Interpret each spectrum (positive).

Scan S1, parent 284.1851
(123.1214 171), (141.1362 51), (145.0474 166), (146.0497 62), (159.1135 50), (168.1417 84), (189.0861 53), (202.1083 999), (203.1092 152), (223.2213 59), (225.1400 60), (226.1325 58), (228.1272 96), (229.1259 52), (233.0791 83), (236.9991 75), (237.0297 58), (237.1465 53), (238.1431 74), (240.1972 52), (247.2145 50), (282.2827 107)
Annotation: Ion formula C15H26NO4+; adduct and structure open. Confidence 0.92. RT = 3.0 min.
Peak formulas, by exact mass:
- 240.1972 = C14H26NO2+ (loss of CO2)
- 202.1083 = C9H16NO4+ (loss of C6H10)

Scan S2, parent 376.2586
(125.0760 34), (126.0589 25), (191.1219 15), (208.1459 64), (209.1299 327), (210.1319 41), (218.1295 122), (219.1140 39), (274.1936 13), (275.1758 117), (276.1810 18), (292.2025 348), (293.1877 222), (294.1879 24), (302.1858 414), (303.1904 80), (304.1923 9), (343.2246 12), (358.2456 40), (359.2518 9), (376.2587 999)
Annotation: Ion formula C21H34N3O3+; adduct and structure open. Confidence 0.94. RT = 5.2 min.
Peak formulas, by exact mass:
- 376.2587 = C21H34N3O3+ precursor
- 302.1858 = C17H24N3O2+ (loss of C4H10O)
- 294.1879 = C20H24NO+ (loss of CH10N2O2)
- 293.1877 = C16H25N2O3+ (loss of C5H9N)
- 292.2025 = C16H26N3O2+ (loss of C5H8O)
- 275.1758 = C16H23N2O2+
- 219.1140 = C12H15N2O2+
- 218.1295 = C12H16N3O+
- 209.1299 = C11H17N2O2+
- 208.1459 = C11H18N3O+

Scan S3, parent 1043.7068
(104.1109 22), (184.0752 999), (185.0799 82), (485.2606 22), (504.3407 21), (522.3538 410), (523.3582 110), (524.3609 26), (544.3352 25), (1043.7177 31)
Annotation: Ion formula C52H105N2O14P2+; adduct and structure open. Confidence 0.90. RT = 6.1 min.
Peak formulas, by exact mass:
- 1043.7177 = C52H105N2O14P2+ precursor
- 184.0752 = C5H15NO4P+

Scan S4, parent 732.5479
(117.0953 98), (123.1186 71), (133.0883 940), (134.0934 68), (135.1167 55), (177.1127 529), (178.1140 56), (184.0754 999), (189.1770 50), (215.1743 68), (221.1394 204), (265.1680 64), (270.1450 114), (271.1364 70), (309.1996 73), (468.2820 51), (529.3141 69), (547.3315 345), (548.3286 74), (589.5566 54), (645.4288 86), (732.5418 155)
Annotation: phosphatidylcholine; PC 32:1; C40H78NO8P; [M+H]+. Sum composition; the individual chains are not resolved. RT = 6.4 min.
Peak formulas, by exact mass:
- 589.5566 = C39H73O3+
- 135.1167 = C10H15+

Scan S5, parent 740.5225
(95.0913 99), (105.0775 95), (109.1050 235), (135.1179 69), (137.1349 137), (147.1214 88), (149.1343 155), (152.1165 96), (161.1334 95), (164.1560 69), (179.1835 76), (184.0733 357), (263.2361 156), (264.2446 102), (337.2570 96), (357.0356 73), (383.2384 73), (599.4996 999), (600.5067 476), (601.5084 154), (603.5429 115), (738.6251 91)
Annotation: Ion formula C41H75NO8P+; adduct and structure open. Confidence 0.98. RT = 7.3 min.
Peak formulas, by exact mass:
- 184.0733 = C5H15NO4P+
- 161.1334 = C12H17+
- 149.1343 = C11H17+
- 135.1179 = C10H15+

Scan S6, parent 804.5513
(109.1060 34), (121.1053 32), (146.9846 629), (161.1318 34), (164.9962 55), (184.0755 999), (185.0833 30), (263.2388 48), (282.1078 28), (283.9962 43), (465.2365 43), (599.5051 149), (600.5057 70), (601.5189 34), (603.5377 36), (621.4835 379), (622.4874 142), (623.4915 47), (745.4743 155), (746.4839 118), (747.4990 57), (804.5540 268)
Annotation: Ion formula C44H80NNaO8P+; adduct and structure open. Class: Glycerophospholipids. Confidence 0.98. RT = 8.1 min.
Peak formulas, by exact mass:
- 804.5540 = C44H80NNaO8P+ precursor
- 747.4990 = C41H73NaO8P+ (loss of C3H7N)
- 263.2388 = C18H31O+
- 146.9846 = C4H4O4P+

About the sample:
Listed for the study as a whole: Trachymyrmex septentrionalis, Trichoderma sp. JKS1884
Acquired on: maXis
Material: ants
Extract: dichloromethane:methanol 2:1
Time: day 4
Treatment: Trichoderma sp. JKS1884
Title: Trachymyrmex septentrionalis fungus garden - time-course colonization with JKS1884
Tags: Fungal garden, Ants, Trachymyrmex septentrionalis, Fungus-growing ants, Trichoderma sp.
